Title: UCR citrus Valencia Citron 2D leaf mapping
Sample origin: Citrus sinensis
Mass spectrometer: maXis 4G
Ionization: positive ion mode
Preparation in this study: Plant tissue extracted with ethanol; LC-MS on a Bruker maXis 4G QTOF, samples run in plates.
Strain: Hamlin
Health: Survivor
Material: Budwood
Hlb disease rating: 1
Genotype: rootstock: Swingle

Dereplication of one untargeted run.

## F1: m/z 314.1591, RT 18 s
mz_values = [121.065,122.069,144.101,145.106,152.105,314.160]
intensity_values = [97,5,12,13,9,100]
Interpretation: Likely formula C15H23NO6 ([M+H]+, ion C15H24NO6+). Estimated probability 0.95.
Peak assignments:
  121.065 C8H9O+ (C7H15NO5 lost)
  144.101 C7H14NO2+ (C8H10O4 lost)
  314.160 C15H24NO6+ (precursor)
Candidates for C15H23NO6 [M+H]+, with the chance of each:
  CNCCc1ccc(OC2OC(CO)C(O)C(O)C2O)cc1 (in silico): 0.19
  not listed: 0.81

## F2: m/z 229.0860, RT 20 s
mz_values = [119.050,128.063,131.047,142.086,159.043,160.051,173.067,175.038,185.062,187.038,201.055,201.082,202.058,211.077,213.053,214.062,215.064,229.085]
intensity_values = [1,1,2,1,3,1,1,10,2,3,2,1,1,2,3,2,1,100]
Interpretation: Ion formula C14H13O3+; adduct and structure open. Estimated probability 0.99.
Peak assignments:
  119.050 C8H7O+ (C6H6O2 lost)
  159.043 C10H7O2+ (C4H6O lost)
  175.038 C10H7O3+ (C4H6 lost)
  187.038 C11H7O3+ (C3H6 lost)
  201.055 C12H9O3+ (C2H4 lost)
  211.077 C14H11O2+ (H2O lost)
  213.053 C13H9O3+ (CH4 lost)
  229.085 C14H13O3+ (precursor)

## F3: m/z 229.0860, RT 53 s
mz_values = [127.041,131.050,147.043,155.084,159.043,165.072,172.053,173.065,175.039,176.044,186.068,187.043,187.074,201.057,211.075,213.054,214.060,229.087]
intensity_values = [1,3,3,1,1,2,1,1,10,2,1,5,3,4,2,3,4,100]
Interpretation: Likely formula C14H12O3 ([M+H]+, ion C14H13O3+). Estimated probability 0.93.
Peak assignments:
  131.050 C9H7O+ (C5H6O2 lost)
  147.043 C9H7O2+ (C5H6O lost)
  155.084 C12H11+ (C2H2O3 lost)
  159.043 C10H7O2+ (C4H6O lost)
  175.039 C10H7O3+ (C4H6 lost)
  187.074 C12H11O2+ (C2H2O lost)
  211.075 C14H11O2+ (H2O lost)
  213.054 C13H9O3+ (CH4 lost)
  229.087 C14H13O3+ (precursor)
Candidates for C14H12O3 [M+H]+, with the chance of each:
  Seselin, CC1(C)C=Cc2c(ccc3ccc(=O)oc23)O1: 0.19
  Xanthyletin, CC1(C)C=Cc2cc3ccc(=O)oc3cc2O1: 0.11
  not listed: 0.70

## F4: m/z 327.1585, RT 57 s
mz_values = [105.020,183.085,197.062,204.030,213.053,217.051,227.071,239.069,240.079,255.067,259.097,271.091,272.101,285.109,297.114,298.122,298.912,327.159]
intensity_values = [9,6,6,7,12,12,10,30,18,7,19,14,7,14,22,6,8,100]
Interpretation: Ion formula C20H23O4+; adduct and structure open. Estimated probability 0.98.
Peak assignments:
  213.053 C13H9O3+ (C7H14O lost)
  217.051 C12H9O4+ (C8H14 lost)
  227.071 C14H11O3+ (C6H12O lost)
  239.069 C15H11O3+ (C5H12O lost)
  255.067 C15H11O4+ (C5H12 lost)
  259.097 C15H15O4+ (C5H8 lost)
  297.114 C18H17O4+ (C2H6 lost)
  327.159 C20H23O4+ (precursor)
Candidates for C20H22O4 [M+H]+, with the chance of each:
  Dentatin, C=CC(C)(C)c1c2c(c(OC)c3ccc(=O)oc13)C=CC(C)(C)O2: 0.26
  COc1cc(C=Cc2cc(O)c(CC=C(C)C)c(O)c2)ccc1O: 0.12
  CC=CCc1c(C=Cc2ccc(O)c(OC)c2)cc(O)cc1OC: 0.05
  not listed: 0.57

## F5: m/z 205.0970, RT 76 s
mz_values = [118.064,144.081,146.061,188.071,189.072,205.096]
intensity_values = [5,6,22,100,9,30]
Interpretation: Level 2: Tryptophan | C11H12N2O2 | [M+H]+ | NC(Cc1c[nH]c2ccccc12)C(=O)O The isomer O=C(O)CNCc1c[nH]c2ccccc12 fits about as well. Compound class: Organoheterocyclic compounds > Indoles and derivatives.
Peak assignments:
  118.064 C8H8N+ (C3H5NO2 lost)
  144.081 C10H10N+ (CH3NO2 lost)
  146.061 C9H8NO+ (C2H5NO lost)
  188.071 C11H10NO2+ (NH3 lost)
  205.096 C11H13N2O2+ (precursor)

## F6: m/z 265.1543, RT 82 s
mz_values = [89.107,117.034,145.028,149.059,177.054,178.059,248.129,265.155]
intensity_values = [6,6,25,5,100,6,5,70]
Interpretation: Best structure, with high confidence: Feruloylputrescine, COc1cc(C=CC(=O)NCCCCN)ccc1O (C14H20N2O3, [M+H]+). Class: Cinnamic acids and derivatives. Estimated probability 0.99.
Peak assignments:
  89.107 C4H13N2+ (*NCCCCN)
  117.034 C8H5O+ (C6H16N2O2 lost)
  145.028 C9H5O2+ (C5H16N2O lost)
  149.059 C9H9O2+ (*C=Cc1ccc(O)c(OC)c1)
  177.054 C10H9O3+ feruloyl acylium
  248.129 C14H18NO3+ (NH3 lost)
  265.155 C14H21N2O3+ (precursor)
Candidates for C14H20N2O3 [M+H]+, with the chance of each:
  Feruloylputrescine, COc1cc(C=CC(=O)NCCCCN)ccc1O: 0.99
  not listed: 0.01

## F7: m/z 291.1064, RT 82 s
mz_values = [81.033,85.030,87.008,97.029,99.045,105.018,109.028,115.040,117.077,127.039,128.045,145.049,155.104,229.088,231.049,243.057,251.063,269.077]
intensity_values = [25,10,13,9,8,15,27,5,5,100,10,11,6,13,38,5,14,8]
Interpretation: Ion formula C12H19O8+; adduct and structure open. Class: Organooxygen compounds. Estimated probability 1.00.
Peak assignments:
  81.033 C5H5O+
  87.008 C3H3O3+
  97.029 C5H5O2+ (C7H14O6 lost)
  99.045 C5H7O2+ (C7H12O6 lost)
  105.018 C3H5O4+ (C9H14O4 lost)
  109.028 C6H5O2+ (C6H14O6 lost)
  115.040 C5H7O3+ (C7H12O5 lost)
  127.039 C6H7O3+ (C6H12O5 lost)
  145.049 C6H9O4+ (C6H10O4 lost)
  231.049 C9H11O7+ (C3H8O lost)
Candidates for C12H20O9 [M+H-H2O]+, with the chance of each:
  CC(C)OC1OC(COC(=O)CC(=O)O)C(O)C(O)C1O (in silico): 0.18
  not listed: 0.82

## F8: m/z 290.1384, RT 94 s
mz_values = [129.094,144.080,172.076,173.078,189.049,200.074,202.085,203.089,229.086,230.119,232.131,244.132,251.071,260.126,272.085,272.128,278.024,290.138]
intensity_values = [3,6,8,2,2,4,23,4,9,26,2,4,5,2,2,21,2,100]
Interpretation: Likely formula C16H19NO4 ([M+H]+, ion C16H20NO4+). Class: Quinolines and derivatives. Estimated probability 0.94.
Peak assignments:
  144.080 C10H10N+ (C6H10O4 lost)
  172.076 C11H10NO+ (C5H10O3 lost)
  202.085 C12H12NO2+ (C4H8O2 lost)
  229.086 C14H13O3+ (C2H7NO lost)
  230.119 C14H16NO2+ (C2H4O2 lost)
  244.132 C15H18NO2+ (CH2O2 lost)
  260.126 C15H18NO3+ (CH2O lost)
  272.128 C16H18NO3+ (H2O lost)
  290.138 C16H20NO4+ (precursor)

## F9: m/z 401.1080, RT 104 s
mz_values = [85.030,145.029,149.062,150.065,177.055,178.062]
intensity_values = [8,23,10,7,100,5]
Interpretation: Likely formula C17H20O11 ([M+H]+, ion C17H21O11+). Estimated probability 0.91.
Peak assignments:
  85.030 C4H5O2+
  145.029 C9H5O2+
  177.055 C10H9O3+

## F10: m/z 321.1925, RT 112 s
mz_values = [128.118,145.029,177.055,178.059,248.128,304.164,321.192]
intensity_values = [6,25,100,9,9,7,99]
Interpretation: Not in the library, but it fragments like Feruloyl agmatine (COc1cc(C=CC(=O)NCCCCN=C(N)N)ccc1O) offset by +14.0157 = +CH2. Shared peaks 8, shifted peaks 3. Formula C16H24N4O3, [M+H]+. Likely change: one more CH2 (methylated form or homolog). The link is tentative.
Peak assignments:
  128.118 C6H14N3+ (C10H11NO3 lost)
  145.029 C9H5O2+ (C7H20N4O lost)
  177.055 C10H9O3+ (C6H16N4 lost)
  248.128 C14H18NO3+ (C2H7N3 lost)
  304.164 C16H22N3O3+ (NH3 lost)
  321.192 C16H25N4O3+ (precursor)

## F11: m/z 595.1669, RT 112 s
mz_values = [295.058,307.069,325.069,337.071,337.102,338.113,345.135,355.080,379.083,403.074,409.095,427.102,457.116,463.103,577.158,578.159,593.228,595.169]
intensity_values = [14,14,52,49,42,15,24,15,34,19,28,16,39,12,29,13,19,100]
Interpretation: Ion formula C27H31O15+; adduct and structure open. Estimated probability 1.00.
Peak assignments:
  295.058 C17H11O5+
  307.069 C11H15O10+
  325.069 C18H13O6+
  337.071 C19H13O6+
  345.135 C19H21O6+
  355.080 C19H15O7+
  403.074 C12H19O15+ (C15H12 lost)
  409.095 C15H21O13+ (C12H10O2 lost)
  427.102 C22H19O9+ (C5H12O6 lost)
  463.103 C25H19O9+ (C2H12O6 lost)
  577.158 C27H29O14+ (H2O lost)
  595.169 C27H31O15+ (precursor)

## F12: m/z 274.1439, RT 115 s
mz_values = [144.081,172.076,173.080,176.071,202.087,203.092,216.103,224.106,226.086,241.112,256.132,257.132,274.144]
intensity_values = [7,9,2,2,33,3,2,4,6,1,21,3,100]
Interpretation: Likely formula C16H19NO3 ([M+H]+, ion C16H20NO3+). Class: Quinolines and derivatives. Estimated probability 0.92.
Peak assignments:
  144.081 C10H10N+ (C6H10O3 lost)
  172.076 C11H10NO+ (C5H10O2 lost)
  176.071 C10H10NO2+ (C6H10O lost)
  202.087 C12H12NO2+ (C4H8O lost)
  216.103 C13H14NO2+ (C3H6O lost)
  224.106 C15H14NO+ (CH6O2 lost)
  226.086 C14H12NO2+ (C2H8O lost)
  256.132 C16H18NO2+ (H2O lost)
  274.144 C16H20NO3+ (precursor)
Candidates, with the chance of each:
  COc1c(CC2OC2(C)C)c(=O)n(C)c2ccccc12 as [M+H]+: 0.14
  Edulinine, COc1c(CC(O)C(C)(C)O)c(=O)n(C)c2ccccc12 as [M+H-H2O]+: 0.11
  Orijanone, COc1c(CC(=O)C(C)C)c(=O)n(C)c2ccccc12 as [M+H]+: 0.11
  COc1c2c(nc3c(C)cccc13)OC(C(C)(C)O)C2 as [M+H]+ (in silico): 0.06
  not listed: 0.58

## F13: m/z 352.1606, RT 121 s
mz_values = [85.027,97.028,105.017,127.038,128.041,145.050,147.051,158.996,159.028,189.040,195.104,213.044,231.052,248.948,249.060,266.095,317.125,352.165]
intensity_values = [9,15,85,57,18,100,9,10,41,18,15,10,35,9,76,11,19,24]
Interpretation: Likely formula C14H22O9 ([M+NH4]+, ion C14H26NO9+). Estimated probability 0.92.
Peak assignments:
  85.027 C4H5O2+
  97.028 C5H5O2+
  105.017 C3H5O4+
  127.038 C6H7O3+
  145.050 C6H9O4+
  159.028 C6H7O5+ (C8H19NO4 lost)
  189.040 C7H9O6+ (C7H17NO3 lost)
  249.060 C9H13O8+ (C5H13NO lost)
  317.125 C14H21O8+ (H2O + NH3 lost)
Candidates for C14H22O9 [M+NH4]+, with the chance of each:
  CC(C)=CCOC1OC(COC(=O)CC(=O)O)C(O)C(O)C1O (in silico): 0.08
  C=CC(C)(C)OC1OC(COC(=O)CC(=O)O)C(O)C(O)C1O (in silico): 0.03
  not listed: 0.89

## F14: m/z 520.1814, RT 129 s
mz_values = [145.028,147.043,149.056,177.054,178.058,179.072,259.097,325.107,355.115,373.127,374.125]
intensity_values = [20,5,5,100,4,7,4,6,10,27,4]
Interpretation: Ion formula C25H30NO11+; adduct and structure open. Class: Carboxylic acids and derivatives. Estimated probability 0.97.
Peak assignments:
  145.028 C9H5O2+
  147.043 C9H7O2+
  177.054 C10H9O3+
  259.097 C15H15O4+
  325.107 C19H17O5+ (C6H13NO6 lost)
  355.115 C20H19O6+ (C5H11NO5 lost)
  373.127 C20H21O7+ (C5H9NO4 lost)
  374.125 C19H20NO7+ (C6H10O4 lost)

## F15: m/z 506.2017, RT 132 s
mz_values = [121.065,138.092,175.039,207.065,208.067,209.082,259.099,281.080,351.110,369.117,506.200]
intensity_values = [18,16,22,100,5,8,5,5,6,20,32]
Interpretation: Likely formula C25H31NO10 ([M+H]+, ion C25H32NO10+). Estimated probability 0.94.
Peak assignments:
  121.065 C8H9O+
  138.092 C8H12NO+
  175.039 C10H7O3+
  207.065 C11H11O4+
  209.082 C11H13O4+
  281.080 C17H13O4+
  351.110 C17H19O8+ (C8H13NO2 lost)
  369.117 C17H21O9+ (C8H11NO lost)
  506.200 C25H32NO10+ (precursor)
Candidates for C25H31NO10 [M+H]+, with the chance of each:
  COc1cc(C=CC(=O)OCC2OC(Oc3ccc(CCN)cc3)C(O)C(O)C2O)cc(OC)c1O (in silico): 0.19
  not listed: 0.81

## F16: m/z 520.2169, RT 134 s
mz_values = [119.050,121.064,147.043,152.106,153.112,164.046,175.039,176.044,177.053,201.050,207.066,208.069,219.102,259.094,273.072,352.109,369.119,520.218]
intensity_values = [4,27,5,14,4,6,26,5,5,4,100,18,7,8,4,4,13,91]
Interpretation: Likely formula C26H33NO10 ([M+H]+, ion C26H34NO10+). Class: Cinnamic acids and derivatives. Estimated probability 0.94.
Peak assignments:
  119.050 C8H7O+
  121.064 C8H9O+
  147.043 C9H7O2+
  152.106 C9H14NO+
  175.039 C10H7O3+
  177.053 C10H9O3+
  207.066 C11H11O4+
  219.102 C13H15O3+
  369.119 C17H21O9+ (C9H13NO lost)
  520.218 C26H34NO10+ (precursor)
Candidates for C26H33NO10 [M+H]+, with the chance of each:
  CNCCc1ccc(OC2OC(COC(=O)C=Cc3cc(OC)c(O)c(OC)c3)C(O)C(O)C2O)cc1 (in silico): 0.21
  not listed: 0.79

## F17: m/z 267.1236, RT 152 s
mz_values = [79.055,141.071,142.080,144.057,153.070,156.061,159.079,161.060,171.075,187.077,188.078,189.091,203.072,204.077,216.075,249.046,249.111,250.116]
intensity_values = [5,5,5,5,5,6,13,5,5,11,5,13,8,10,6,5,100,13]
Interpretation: Ion formula probably C14H19O5+. May be an in-source fragment. Estimated probability 0.60.
Peak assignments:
  79.055 C6H7+ (C8H12O5 lost)
  141.071 C11H9+ (C3H10O5 lost)
  153.070 C12H9+ (C2H10O5 lost)
  161.060 C10H9O2+ (C4H10O3 lost)
  187.077 C12H11O2+ (C2H8O3 lost)
  189.091 C12H13O2+ (C2H6O3 lost)
  203.072 C12H11O3+ (C2H8O2 lost)
  249.111 C14H17O4+ (H2O lost)

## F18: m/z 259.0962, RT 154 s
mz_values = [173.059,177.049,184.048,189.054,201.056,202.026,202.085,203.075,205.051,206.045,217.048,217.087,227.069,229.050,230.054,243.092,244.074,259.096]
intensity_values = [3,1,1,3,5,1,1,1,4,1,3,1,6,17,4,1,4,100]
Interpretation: Ion formula C15H15O4+; adduct and structure open. Estimated probability 1.00.
Peak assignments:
  173.059 C11H9O2+ (C4H6O2 lost)
  189.054 C11H9O3+ (C4H6O lost)
  201.056 C12H9O3+ (C3H6O lost)
  217.048 C12H9O4+ (C3H6 lost)
  217.087 C13H13O3+ (C2H2O lost)
  227.069 C14H11O3+ (CH4O lost)
  229.050 C13H9O4+ (C2H6 lost)
  259.096 C15H15O4+ (precursor)

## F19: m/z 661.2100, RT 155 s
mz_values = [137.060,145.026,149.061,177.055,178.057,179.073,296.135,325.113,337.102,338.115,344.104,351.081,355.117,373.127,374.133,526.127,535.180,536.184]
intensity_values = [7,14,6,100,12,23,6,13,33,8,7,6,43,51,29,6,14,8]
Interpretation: Ion formula C32H37O15+; adduct and structure open. Estimated probability 0.98.
Peak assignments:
  137.060 C8H9O2+
  149.061 C9H9O2+
  177.055 C10H9O3+
  325.113 C12H21O10+
  355.117 C20H19O6+
  373.127 C20H21O7+
  535.180 C26H31O12+ (C6H6O3 lost)

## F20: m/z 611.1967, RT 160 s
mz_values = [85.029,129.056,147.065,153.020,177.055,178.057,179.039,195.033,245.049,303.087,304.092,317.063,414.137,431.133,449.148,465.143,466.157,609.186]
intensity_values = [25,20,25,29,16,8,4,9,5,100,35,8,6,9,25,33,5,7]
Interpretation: C28H34O15, [M+H]+: Hesperidin or an isomer (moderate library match). COc1ccc(C2CC(=O)c3c(O)cc(OC4OC(COC5OC(C)C(O)C(O)C5O)C(O)C(O)C4O)cc3O2)cc1O Could also be 7-[(2-O-alpha-L-Rhamnopyranosyl-beta-D-glucopyranosyl)oxy]-4',5-dihydroxy-3'-methoxyflavanone (COc1cc(C2CC(=O)c3c(O)cc(OC4OC(CO)C(O)C(O)C4OC4OC(C)C(O)C(O)C4O)cc3O2)ccc1O). Belongs to Phenylpropanoids and polyketides > Flavonoids.
Peak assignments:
  85.029 C4H5O2+
  129.056 C6H9O3+
  147.065 C6H11O4+
  153.020 C7H5O4+
  177.055 C10H9O3+
  245.049 C6H13O10+
  303.087 C16H15O6+
  431.133 C22H23O9+ (C6H12O6 lost)
  465.143 C22H25O11+ (C6H10O4 lost)

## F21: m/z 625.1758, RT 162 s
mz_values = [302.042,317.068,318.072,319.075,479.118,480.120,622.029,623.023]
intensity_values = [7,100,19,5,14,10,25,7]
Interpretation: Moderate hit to isorhamnetin-3-O-rutinoside, COc1cc(-c2oc3cc(O)cc(O)c3c(=O)c2OC2OC(COC3OC(C)C(O)C(O)C3O)C(O)C(O)C2O)ccc1O; C28H32O16 as [M+H]+. The formula is firmer than the structure. The spectrum does not separate it from Isorhamnetin 3-O-neohesperidoside (COc1cc(-c2oc3cc(O)cc(O)c3c(=O)c2OC2OC(CO)C(O)C(O)C2OC2OC(C)C(O)C(O)C2O)ccc1O). Belongs to Flavonoids.
Peak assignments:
  317.068 C16H13O7+
  479.118 C22H23O12+ (C6H10O4 lost)

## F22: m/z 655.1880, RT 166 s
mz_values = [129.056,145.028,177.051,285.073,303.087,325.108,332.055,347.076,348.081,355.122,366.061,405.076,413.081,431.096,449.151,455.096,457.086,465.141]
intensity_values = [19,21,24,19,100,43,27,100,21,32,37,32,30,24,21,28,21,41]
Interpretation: Ion formula C29H35O17+; adduct and structure open. Estimated probability 1.00.
Peak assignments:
  129.056 C6H9O3+
  145.028 C9H5O2+
  285.073 C16H13O5+
  303.087 C16H15O6+
  325.108 C19H17O5+
  347.076 C17H15O8+
  355.122 C13H23O11+
  431.096 C21H19O10+
  457.086 C15H21O16+ (C14H14O lost)

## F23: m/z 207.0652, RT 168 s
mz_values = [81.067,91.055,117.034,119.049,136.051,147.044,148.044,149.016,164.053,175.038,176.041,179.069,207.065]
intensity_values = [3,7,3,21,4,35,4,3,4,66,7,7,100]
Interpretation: Ion formula C11H11O4+; adduct and structure open. Class: Cinnamic acids and derivatives. Estimated probability 1.00.
Peak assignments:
  91.055 C7H7+ (C4H4O4 lost)
  117.034 C8H5O+ (C3H6O3 lost)
  119.049 C8H7O+ (C3H4O3 lost)
  147.044 C9H7O2+ (C2H4O2 lost)
  175.038 C10H7O3+ (CH4O lost)
  179.069 C10H11O3+ (CO lost)
  207.065 C11H11O4+ (precursor)

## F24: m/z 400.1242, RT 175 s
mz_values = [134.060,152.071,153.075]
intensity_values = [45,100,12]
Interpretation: Likely formula C17H21NO10 ([M+H]+, ion C17H22NO10+). Estimated probability 0.93.
Peak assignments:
  134.060 C8H8NO+
  152.071 C8H10NO2+
Candidates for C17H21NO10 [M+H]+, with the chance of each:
  CNc1ccccc1C(=O)OC1OC(COC(=O)CC(=O)O)C(O)C(O)C1O (in silico): 0.14
  not listed: 0.86

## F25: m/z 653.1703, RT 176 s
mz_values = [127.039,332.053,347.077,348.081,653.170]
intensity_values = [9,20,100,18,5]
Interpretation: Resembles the [M+H]+ spectrum of Spinacetin 3-gentiobioside (COc1cc(-c2oc3cc(O)c(OC)c(O)c3c(=O)c2OC2OC(COC3OC(CO)C(O)C(O)C3O)C(O)C(O)C2O)ccc1O, m/z 671.1818); the precursor differs by -H2O. (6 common, 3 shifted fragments) That gives C29H33O17+. Likely change: water lost: an anhydro form, or an in-source dehydration ion of the same compound. Treat the relationship as a lead only.
Peak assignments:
  127.039 C6H7O3+
  347.077 C17H15O8+
  653.170 C29H33O17+ (precursor)

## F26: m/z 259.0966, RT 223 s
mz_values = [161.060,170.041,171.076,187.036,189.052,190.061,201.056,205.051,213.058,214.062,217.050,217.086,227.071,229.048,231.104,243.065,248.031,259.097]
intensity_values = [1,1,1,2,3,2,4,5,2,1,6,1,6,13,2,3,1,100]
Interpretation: Ion formula C15H15O4+; adduct and structure open. Estimated probability 1.00.
Peak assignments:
  161.060 C10H9O2+ (C5H6O2 lost)
  201.056 C12H9O3+ (C3H6O lost)
  205.051 C11H9O4+ (C4H6 lost)
  217.050 C12H9O4+ (C3H6 lost)
  217.086 C13H13O3+ (C2H2O lost)
  227.071 C14H11O3+ (CH4O lost)
  229.048 C13H9O4+ (C2H6 lost)
  231.104 C14H15O3+ (CO lost)
  243.065 C14H11O4+ (CH4 lost)
  259.097 C15H15O4+ (precursor)

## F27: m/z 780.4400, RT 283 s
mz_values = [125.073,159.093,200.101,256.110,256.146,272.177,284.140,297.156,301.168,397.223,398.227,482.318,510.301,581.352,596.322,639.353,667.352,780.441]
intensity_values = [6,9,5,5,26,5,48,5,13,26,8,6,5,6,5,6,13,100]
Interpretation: Likely formula C39H57N9O8 ([M+H]+, ion C39H58N9O8+). Class: Carboxylic acids and derivatives. Estimated probability 0.95.
Peak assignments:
  159.093 C10H11N2+
  667.352 C33H47N8O7+ (C6H11NO lost)
  780.441 C39H58N9O8+ (precursor)

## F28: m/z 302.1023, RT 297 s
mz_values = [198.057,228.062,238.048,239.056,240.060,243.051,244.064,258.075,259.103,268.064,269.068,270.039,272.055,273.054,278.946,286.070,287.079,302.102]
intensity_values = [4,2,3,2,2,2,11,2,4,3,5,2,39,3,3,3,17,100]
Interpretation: Likely formula C16H15NO5 ([M+H]+, ion C16H16NO5+). Class: Quinolines and derivatives. Estimated probability 0.95.
Peak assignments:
  238.048 C14H8NO3+ (C2H8O2 lost)
  258.075 C14H12NO4+ (C2H4O lost)
  272.055 C14H10NO5+ (C2H6 lost)
  286.070 C15H12NO5+ (CH4 lost)
  302.102 C16H16NO5+ (precursor)
Candidates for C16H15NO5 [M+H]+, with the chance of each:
  Citrusinine I, COc1cc(O)c2c(=O)c3cccc(O)c3n(C)c2c1OC: 0.30
  1,5-dihydroxy-2,3-dimethoxy-10-methyl-9-acridone, COc1cc2c(c(O)c1OC)c(=O)c1cccc(O)c1n2C: 0.06
  not listed: 0.64

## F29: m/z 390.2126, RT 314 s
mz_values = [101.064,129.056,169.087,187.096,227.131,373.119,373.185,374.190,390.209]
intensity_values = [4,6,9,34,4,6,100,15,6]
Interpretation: Likely formula C18H28O8 ([M+NH4]+, ion C18H32NO8+). Estimated probability 0.97.
Peak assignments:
  129.056 C6H9O3+
  169.087 C9H13O3+
  187.096 C9H15O4+
  373.185 C18H29O8+ (NH3 lost)
  390.209 C18H32NO8+ (precursor)
Candidates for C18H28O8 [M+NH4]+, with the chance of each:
  O=C1CCCCC(=O)OCCCOC(=O)CCCCC(=O)OCCCO1 (in silico): 0.09
  CC1COC(=O)CCCCC(=O)OC(C)COC(=O)CCCCC(=O)O1 (in silico): 0.05
  CC1COC(=O)CCCCC(=O)OCC(C)OC(=O)CCCCC(=O)O1 (in silico): 0.03
  not listed: 0.83
